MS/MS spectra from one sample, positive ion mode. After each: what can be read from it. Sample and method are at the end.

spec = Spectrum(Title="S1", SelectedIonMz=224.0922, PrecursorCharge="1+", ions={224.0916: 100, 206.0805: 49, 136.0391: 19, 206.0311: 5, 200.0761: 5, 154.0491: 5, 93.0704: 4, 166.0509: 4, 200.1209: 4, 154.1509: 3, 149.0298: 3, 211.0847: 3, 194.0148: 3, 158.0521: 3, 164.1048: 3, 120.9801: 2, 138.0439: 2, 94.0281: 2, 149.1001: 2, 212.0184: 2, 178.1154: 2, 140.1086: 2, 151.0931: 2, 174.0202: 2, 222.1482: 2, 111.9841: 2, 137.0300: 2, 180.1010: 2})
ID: C11H14NO4+; most likely C11H13NO4 as [M+H]+. No structure assigned. Confidence 0.94. RT 3.1 min.
Peaks: 93.0704 = C7H9+; 94.0281 = C5H4NO+; 136.0391 = C7H6NO2+ (C4H8O2 lost); 154.0491 = C7H8NO3+ (C4H6O lost); 206.0805 = C11H12NO3+ (H2O lost); 224.0916 = C11H14NO4+ (precursor)
Chance of each structure for C11H13NO4 [M+H]+: 5-(butanoylamino)-2-hydroxybenzoic acid, CCCC(=O)Nc1ccc(O)c(C(=O)O)c1: 29%; other: 71%

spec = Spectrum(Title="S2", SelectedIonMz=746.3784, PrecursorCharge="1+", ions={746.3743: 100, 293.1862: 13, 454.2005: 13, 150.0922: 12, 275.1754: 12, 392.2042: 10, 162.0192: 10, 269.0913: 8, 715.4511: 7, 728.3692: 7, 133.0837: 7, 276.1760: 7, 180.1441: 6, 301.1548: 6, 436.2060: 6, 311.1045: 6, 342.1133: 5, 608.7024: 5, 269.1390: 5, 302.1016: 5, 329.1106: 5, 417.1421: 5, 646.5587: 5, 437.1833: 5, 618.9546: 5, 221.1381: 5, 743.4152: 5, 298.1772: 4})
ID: Ion C38H49FN9O6+; neutral C38H48FN9O6, RDBE 19; structure open. RT 4.0 min.
Peaks: 150.0922 = C6H13FNO2+; 728.3692 = C38H47FN9O5+ (H2O lost); 746.3743 = C38H49FN9O6+ (precursor)

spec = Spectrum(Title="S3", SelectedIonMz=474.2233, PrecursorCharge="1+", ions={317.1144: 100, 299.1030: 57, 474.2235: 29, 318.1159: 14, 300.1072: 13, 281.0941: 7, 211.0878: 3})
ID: Composition C24H32N3O7+; not identified further. Confidence 0.96. RT 3.1 min.
Peaks: 281.0941 = C21H13O+; 299.1030 = C16H15N2O4+; 317.1144 = C16H17N2O5+; 474.2235 = C24H32N3O7+ (precursor)

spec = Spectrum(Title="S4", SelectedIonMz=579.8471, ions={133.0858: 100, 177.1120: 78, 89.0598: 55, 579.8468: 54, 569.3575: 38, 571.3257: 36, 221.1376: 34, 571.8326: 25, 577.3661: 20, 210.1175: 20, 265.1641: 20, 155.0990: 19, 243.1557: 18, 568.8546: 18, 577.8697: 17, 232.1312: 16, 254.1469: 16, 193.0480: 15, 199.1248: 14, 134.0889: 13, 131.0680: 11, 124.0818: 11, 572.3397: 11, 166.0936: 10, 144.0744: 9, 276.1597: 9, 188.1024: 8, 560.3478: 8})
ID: No annotation. RT 3.6 min.

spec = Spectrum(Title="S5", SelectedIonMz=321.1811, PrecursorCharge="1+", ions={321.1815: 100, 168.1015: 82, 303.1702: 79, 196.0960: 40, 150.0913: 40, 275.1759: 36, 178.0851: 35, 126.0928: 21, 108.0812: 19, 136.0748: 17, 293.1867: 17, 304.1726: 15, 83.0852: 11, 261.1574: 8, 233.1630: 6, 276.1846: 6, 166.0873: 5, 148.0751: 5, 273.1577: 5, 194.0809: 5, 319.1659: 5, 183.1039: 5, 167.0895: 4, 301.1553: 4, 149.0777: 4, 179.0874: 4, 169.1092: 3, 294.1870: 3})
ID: C17H25N2O4+; most likely C17H24N2O4 as [M+H]+. No structure assigned. Confidence 0.90. RT 3.5 min.
Peaks: 83.0852 = C6H11+; 108.0812 = C7H10N+; 136.0748 = C8H10NO+; 148.0751 = C9H10NO+; 150.0913 = C9H12NO+; 168.1015 = C9H14NO2+; 178.0851 = C10H12NO2+; 194.0809 = C10H12NO3+; 196.0960 = C10H14NO3+; 233.1630 = C14H21N2O+ (C3H4O3 lost); 273.1577 = C16H21N2O2+ (CH4O2 lost); 275.1759 = C16H23N2O2+ (CH2O2 lost); 293.1867 = C16H25N2O3+ (CO lost); 303.1702 = C17H23N2O3+ (H2O lost); 321.1815 = C17H25N2O4+ (precursor)

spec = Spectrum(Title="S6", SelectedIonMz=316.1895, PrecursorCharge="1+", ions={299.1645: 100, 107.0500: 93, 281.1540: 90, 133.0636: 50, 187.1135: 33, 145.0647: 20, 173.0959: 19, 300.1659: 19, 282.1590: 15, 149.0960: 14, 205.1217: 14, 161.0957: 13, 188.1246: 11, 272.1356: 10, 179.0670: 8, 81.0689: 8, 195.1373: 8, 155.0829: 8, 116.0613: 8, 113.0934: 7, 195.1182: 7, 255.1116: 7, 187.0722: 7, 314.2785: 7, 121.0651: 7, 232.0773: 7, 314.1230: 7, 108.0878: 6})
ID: C19H26NO3+; most likely C19H22O3 as [M+NH4]+. No structure assigned. Confidence 0.93. RT 4.7 min.
Peaks: 81.0689 = C6H9+; 107.0500 = C7H7O+; 121.0651 = C8H9O+; 133.0636 = C9H9O+; 145.0647 = C10H9O+; 149.0960 = C10H13O+; 161.0957 = C11H13O+; 173.0959 = C12H13O+; 195.1373 = C12H19O2+; 205.1217 = C13H17O2+; 281.1540 = C19H21O2+ (H2O + NH3 lost); 299.1645 = C19H23O3+ (NH3 lost)
Chance of each structure for C19H22O3 [M+NH4]+: 1,7-bis(3-hydroxyphenyl)heptan-3-one, O=C(CCCCc1cccc(O)c1)CCc1cccc(O)c1: 45%; 1,7-bis(3-hydroxyphenyl)heptan-4-one, O=C(CCCc1cccc(O)c1)CCCc1cccc(O)c1: 4%; other: 51%

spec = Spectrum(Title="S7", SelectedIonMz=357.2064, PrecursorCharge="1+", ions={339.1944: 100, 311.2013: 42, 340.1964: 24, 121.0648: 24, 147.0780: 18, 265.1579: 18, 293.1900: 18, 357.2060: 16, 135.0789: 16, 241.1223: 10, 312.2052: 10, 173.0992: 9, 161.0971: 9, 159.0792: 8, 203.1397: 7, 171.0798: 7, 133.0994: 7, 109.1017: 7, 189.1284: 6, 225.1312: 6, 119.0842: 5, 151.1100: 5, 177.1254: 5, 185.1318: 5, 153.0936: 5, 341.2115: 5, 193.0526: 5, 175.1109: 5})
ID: C22H29O4+; most likely C22H28O4 as [M+H]+. No structure assigned. Confidence 0.97. RT 4.2 min.
Peaks: 109.1017 = C8H13+; 121.0648 = C8H9O+; 159.0792 = C11H11O+; 171.0798 = C12H11O+; 175.1109 = C12H15O+; 185.1318 = C14H17+; 241.1223 = C16H17O2+; 265.1579 = C19H21O+ (C3H8O3 lost); 293.1900 = C21H25O+ (CH2O2 + H2O lost); 311.2013 = C21H27O2+ (CH2O2 lost); 339.1944 = C22H27O3+ (H2O lost); 357.2060 = C22H29O4+ (precursor)
Chance of each structure for C22H28O4 [M+H]+: CC(C(=O)O)C1CCC2C3CCC4=CC(=O)C=CC4(C)C3C(=O)CC12C: 8%; CC1CC2C3CCC4=CC(=O)C=CC4(C)C3CCC2(C)C1C(=O)C(=O)O: 5%; CC(C(=O)O)C1CCC2C3CCC4=CC(=O)C=CC4(C)C3CC(=O)C12C (in silico): 5%; CC1CC2C3CCC4=CC(=O)C=CC4(C)C34OC4CC2(C)C1C(=O)CO: 4%; other: 78%

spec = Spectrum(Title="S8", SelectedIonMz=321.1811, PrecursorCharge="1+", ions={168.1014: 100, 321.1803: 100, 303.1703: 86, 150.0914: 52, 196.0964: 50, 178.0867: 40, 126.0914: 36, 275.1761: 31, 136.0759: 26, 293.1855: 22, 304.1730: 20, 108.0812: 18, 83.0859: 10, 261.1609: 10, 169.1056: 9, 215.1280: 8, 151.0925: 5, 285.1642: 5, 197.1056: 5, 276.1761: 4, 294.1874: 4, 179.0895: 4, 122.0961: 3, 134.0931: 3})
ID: C17H25N2O4+; most likely C17H24N2O4 as [M+H]+. No structure assigned. Confidence 0.91. RT 3.6 min.
Peaks: 83.0859 = C6H11+; 108.0812 = C7H10N+; 126.0914 = C7H12NO+; 136.0759 = C8H10NO+; 150.0914 = C9H12NO+; 168.1014 = C9H14NO2+; 178.0867 = C10H12NO2+; 196.0964 = C10H14NO3+; 215.1280 = C11H19O4+; 261.1609 = C15H21N2O2+ (C2H4O2 lost); 275.1761 = C16H23N2O2+ (CH2O2 lost); 293.1855 = C16H25N2O3+ (CO lost); 303.1703 = C17H23N2O3+ (H2O lost); 321.1803 = C17H25N2O4+ (precursor)

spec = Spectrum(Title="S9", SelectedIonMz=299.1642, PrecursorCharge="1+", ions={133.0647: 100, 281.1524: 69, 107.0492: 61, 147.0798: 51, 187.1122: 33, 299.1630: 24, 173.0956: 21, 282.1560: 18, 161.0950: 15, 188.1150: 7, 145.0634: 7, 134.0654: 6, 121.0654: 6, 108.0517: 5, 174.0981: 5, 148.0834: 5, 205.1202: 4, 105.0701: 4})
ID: Level 3: related to the [M+H-H2O]+ ion of Enterodiol, OCC(Cc1cccc(O)c1)C(CO)Cc1cccc(O)c1, with +CH2 (+14.0157 Da). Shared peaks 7, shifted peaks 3. Ion formula C19H23O3+. Reads as one more CH2 (methylated form or homolog). Treat the relationship as a lead only. Possibly an in-source product of S6. RT 4.7 min.
Peaks: 105.0701 = C8H9+; 107.0492 = C7H7O+; 121.0654 = C8H9O+; 133.0647 = C9H9O+; 147.0798 = C10H11O+; 161.0950 = C11H13O+; 173.0956 = C12H13O+; 187.1122 = C13H15O+; 281.1524 = C19H21O2+ (H2O lost); 299.1630 = C19H23O3+ (precursor)

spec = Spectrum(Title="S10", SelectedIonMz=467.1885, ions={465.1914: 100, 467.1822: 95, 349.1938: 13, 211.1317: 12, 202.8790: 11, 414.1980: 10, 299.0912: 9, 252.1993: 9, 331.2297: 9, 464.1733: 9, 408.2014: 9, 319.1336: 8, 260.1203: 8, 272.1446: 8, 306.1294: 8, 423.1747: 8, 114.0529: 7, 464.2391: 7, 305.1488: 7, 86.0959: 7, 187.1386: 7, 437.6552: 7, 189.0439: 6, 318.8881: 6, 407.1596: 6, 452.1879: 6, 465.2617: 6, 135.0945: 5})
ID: Unknown. RT 2.7 min.

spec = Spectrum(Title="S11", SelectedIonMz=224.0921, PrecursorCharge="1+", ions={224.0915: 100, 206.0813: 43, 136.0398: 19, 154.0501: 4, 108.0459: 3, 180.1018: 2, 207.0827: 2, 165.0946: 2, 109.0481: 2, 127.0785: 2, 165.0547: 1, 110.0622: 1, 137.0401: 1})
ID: C11H14NO4+; most likely C11H13NO4 as [M+H]+. No structure assigned. Likely class: Benzene and substituted derivatives. Confidence 0.97. RT 3.1 min.
Peaks: 136.0398 = C7H6NO2+ (C4H8O2 lost); 154.0501 = C7H8NO3+ (C4H6O lost); 180.1018 = C10H14NO2+ (CO2 lost); 206.0813 = C11H12NO3+ (H2O lost); 224.0915 = C11H14NO4+ (precursor)
Chance of each structure for C11H13NO4 [M+H]+: 5-(butanoylamino)-2-hydroxybenzoic acid, CCCC(=O)Nc1ccc(O)c(C(=O)O)c1: 47%; 2-hydroxy-5-(2-methylpropanoylamino)benzoic acid, CC(C)C(=O)Nc1ccc(O)c(C(=O)O)c1: 7%; other: 46%

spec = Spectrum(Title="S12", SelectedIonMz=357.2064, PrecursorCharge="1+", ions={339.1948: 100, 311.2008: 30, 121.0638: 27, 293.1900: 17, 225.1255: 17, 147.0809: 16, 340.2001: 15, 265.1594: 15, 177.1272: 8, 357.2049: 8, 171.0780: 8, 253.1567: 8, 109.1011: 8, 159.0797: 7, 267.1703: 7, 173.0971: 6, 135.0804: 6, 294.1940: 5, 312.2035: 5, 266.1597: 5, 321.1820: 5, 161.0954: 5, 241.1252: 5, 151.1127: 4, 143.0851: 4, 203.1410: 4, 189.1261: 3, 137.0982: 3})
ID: C22H29O4+; most likely C22H28O4 as [M+H]+. No structure assigned. Likely class: Steroids and steroid derivatives. Confidence 0.97. RT 4.2 min.
Peaks: 109.1011 = C8H13+; 121.0638 = C8H9O+; 135.0804 = C9H11O+; 143.0851 = C11H11+; 147.0809 = C10H11O+; 159.0797 = C11H11O+; 161.0954 = C11H13O+; 177.1272 = C12H17O+; 253.1567 = C18H21O+; 265.1594 = C19H21O+ (C3H8O3 lost); 293.1900 = C21H25O+ (CH2O2 + H2O lost); 311.2008 = C21H27O2+ (CH2O2 lost); 339.1948 = C22H27O3+ (H2O lost); 357.2049 = C22H29O4+ (precursor)
Chance of each structure for C22H28O4 [M+H]+: CC(C(=O)O)C1CCC2C3CCC4=CC(=O)C=CC4(C)C3C(=O)CC12C: 8%; CC1CC2C3CCC4=CC(=O)C=CC4(C)C3CCC2(C)C1C(=O)C(=O)O: 5%; CC(C(=O)O)C1CCC2C3CCC4=CC(=O)C=CC4(C)C3CC(=O)C12C (in silico): 5%; CC1CC2C3CCC4=CC(=O)C=CC4(C)C34OC4CC2(C)C1C(=O)CO: 4%; other: 78%

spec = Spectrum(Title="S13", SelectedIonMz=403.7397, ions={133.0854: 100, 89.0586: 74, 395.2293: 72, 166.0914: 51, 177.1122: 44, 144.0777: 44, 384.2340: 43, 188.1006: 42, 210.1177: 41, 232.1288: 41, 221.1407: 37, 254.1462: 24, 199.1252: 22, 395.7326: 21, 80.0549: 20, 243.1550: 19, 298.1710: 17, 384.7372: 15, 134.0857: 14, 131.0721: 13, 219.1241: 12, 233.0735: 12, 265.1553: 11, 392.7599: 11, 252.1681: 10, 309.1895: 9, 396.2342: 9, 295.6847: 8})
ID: Not annotated. RT 3.3 min.

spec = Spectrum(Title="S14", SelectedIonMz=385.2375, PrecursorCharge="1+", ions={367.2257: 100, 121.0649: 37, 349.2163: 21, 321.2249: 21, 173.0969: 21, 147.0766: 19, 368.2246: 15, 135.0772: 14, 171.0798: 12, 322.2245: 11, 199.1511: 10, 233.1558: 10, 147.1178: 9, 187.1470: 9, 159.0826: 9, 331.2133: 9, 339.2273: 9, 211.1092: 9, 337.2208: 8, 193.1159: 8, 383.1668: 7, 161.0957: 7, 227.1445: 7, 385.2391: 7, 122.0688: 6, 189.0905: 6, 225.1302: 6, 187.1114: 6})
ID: Composition C24H33O4+; not identified further. Confidence 0.98. RT 4.6 min.
Peaks: 121.0649 = C8H9O+; 161.0957 = C11H13O+; 171.0798 = C12H11O+; 187.1114 = C13H15O+; 187.1470 = C14H19+; 189.0905 = C12H13O2+; 349.2163 = C24H29O2+ (2 H2O lost); 367.2257 = C24H31O3+ (H2O lost); 385.2391 = C24H33O4+ (precursor)

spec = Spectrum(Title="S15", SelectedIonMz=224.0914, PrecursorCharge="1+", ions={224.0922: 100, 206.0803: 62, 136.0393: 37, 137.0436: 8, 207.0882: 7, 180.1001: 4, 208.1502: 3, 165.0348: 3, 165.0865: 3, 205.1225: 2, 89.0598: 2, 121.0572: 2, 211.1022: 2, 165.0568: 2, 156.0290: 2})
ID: C11H14NO4+; most likely C11H13NO4 as [M+H]+. No structure assigned. Likely class: Benzene and substituted derivatives. Confidence 0.96. RT 3.1 min.
Peaks: 136.0393 = C7H6NO2+ (C4H8O2 lost); 206.0803 = C11H12NO3+ (H2O lost); 207.0882 = C11H13NO3+•; 224.0922 = C11H14NO4+ (precursor)
Chance of each structure for C11H13NO4 [M+H]+: 5-(butanoylamino)-2-hydroxybenzoic acid, CCCC(=O)Nc1ccc(O)c(C(=O)O)c1: 47%; 2-hydroxy-5-(2-methylpropanoylamino)benzoic acid, CC(C)C(=O)Nc1ccc(O)c(C(=O)O)c1: 7%; other: 46%

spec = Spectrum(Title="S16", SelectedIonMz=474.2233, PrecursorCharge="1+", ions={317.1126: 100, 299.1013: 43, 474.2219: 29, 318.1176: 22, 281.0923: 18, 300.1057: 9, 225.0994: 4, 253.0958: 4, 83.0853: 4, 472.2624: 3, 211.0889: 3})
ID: Composition C24H32N3O7+; not identified further. Confidence 0.96. RT 3.2 min.
Peaks: 281.0923 = C16H13N2O3+; 299.1013 = C16H15N2O4+; 317.1126 = C16H17N2O5+; 474.2219 = C24H32N3O7+ (precursor)

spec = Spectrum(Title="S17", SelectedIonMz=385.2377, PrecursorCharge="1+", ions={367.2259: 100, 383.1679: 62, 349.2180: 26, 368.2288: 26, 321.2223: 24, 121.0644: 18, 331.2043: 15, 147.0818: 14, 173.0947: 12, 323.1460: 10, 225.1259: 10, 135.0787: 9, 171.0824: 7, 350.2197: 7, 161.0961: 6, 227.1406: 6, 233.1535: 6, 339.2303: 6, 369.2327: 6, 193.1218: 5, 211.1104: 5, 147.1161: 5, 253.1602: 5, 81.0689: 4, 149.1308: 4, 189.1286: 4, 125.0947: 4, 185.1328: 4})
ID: C24H33O4+; most likely C24H32O4 as [M+H]+. No structure assigned. Confidence 0.93. RT 4.7 min.
Peaks: 81.0689 = C6H9+; 121.0644 = C8H9O+; 147.1161 = C11H15+; 161.0961 = C11H13O+; 173.0947 = C12H13O+; 193.1218 = C12H17O2+; 211.1104 = C15H15O+; 225.1259 = C16H17O+; 233.1535 = C15H21O2+; 321.2223 = C23H29O+ (CH2O2 + H2O lost); 331.2043 = C24H27O+ (3 H2O lost); 339.2303 = C23H31O2+ (CH2O2 lost); 367.2259 = C24H31O3+ (H2O lost)
Chance of each structure for C24H32O4 [M+H]+: CC(CCC(=O)O)C1CCC2C3CCC4=CC(=O)C=CC4(C)C3CC(=O)C12C: 29%; CC12C=CC(=O)C=C1CCC1C2CCC2(C)C1C1CCC1C2(O)CCC(=O)O: 7%; other: 64%

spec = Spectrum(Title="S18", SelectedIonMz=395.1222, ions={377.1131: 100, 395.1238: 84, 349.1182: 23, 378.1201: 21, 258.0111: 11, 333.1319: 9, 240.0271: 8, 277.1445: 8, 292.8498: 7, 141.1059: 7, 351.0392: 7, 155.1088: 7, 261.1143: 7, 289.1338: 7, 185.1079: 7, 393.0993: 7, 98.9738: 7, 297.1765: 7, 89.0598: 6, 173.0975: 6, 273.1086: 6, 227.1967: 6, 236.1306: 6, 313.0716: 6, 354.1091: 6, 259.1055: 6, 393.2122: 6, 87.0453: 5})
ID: No annotation. RT 2.7 min.

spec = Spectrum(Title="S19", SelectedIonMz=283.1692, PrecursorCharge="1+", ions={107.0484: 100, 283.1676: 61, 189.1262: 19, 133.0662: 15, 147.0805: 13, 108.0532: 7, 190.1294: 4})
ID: Composition C19H23O2+; not identified further. Confidence 1.00. RT 4.5 min.
Peaks: 107.0484 = C7H7O+; 147.0805 = C10H11O+; 189.1262 = C13H17O+ (C6H6O lost); 283.1676 = C19H23O2+ (precursor)
Chance of each structure for C19H24O3 [M+H-H2O]+: Centrolobol, Oc1ccc(CCCCC(O)CCc2ccc(O)cc2)cc1: 10%; other: 90%

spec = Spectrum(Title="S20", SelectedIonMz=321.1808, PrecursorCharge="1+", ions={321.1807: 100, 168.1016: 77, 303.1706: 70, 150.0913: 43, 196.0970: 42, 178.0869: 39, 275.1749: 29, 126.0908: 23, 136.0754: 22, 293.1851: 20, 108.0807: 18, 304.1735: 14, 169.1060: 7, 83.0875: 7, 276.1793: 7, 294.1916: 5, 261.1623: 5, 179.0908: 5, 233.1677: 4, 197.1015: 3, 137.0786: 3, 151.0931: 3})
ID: C17H25N2O4+; most likely C17H24N2O4 as [M+H]+. No structure assigned. Confidence 0.91. RT 3.5 min.
Peaks: 108.0807 = C7H10N+; 126.0908 = C7H12NO+; 136.0754 = C8H10NO+; 150.0913 = C9H12NO+; 168.1016 = C9H14NO2+; 178.0869 = C10H12NO2+; 196.0970 = C10H14NO3+; 275.1749 = C16H23N2O2+ (CH2O2 lost); 293.1851 = C16H25N2O3+ (CO lost); 303.1706 = C17H23N2O3+ (H2O lost); 321.1807 = C17H25N2O4+ (precursor)

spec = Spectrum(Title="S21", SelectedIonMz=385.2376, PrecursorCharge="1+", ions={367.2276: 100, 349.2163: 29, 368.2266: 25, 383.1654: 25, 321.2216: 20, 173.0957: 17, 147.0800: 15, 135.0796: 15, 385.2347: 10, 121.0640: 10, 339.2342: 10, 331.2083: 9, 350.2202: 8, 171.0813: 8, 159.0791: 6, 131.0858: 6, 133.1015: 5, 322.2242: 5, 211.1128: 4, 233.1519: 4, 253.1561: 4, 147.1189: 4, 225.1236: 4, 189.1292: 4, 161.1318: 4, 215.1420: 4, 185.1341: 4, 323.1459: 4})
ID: C24H33O4+; most likely C24H32O4 as [M+H]+. No structure assigned. Confidence 0.94. RT 4.6 min.
Peaks: 121.0640 = C8H9O+; 131.0858 = C10H11+; 133.1015 = C10H13+; 135.0796 = C9H11O+; 147.0800 = C10H11O+; 173.0957 = C12H13O+; 233.1519 = C15H21O2+; 321.2216 = C23H29O+ (CH2O2 + H2O lost); 349.2163 = C24H29O2+ (2 H2O lost); 367.2276 = C24H31O3+ (H2O lost); 385.2347 = C24H33O4+ (precursor)
Chance of each structure for C24H32O4 [M+H]+: CC(CCC(=O)O)C1CCC2C3CCC4=CC(=O)C=CC4(C)C3CC(=O)C12C: 29%; CC12C=CC(=O)C=C1CCC1C2CCC2(C)C1C1CCC1C2(O)CCC(=O)O: 7%; other: 64%

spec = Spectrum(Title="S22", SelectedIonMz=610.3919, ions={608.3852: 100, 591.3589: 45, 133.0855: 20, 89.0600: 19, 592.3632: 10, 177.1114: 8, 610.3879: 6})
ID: No confident match or formula. RT 3.0 min.

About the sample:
Organism or sample type: Homo sapiens
Mass spectrometer: maXis impact HD
Sample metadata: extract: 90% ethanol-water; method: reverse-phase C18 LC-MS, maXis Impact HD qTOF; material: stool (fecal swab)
Project: American Gut Phase 1 - Metabolomics
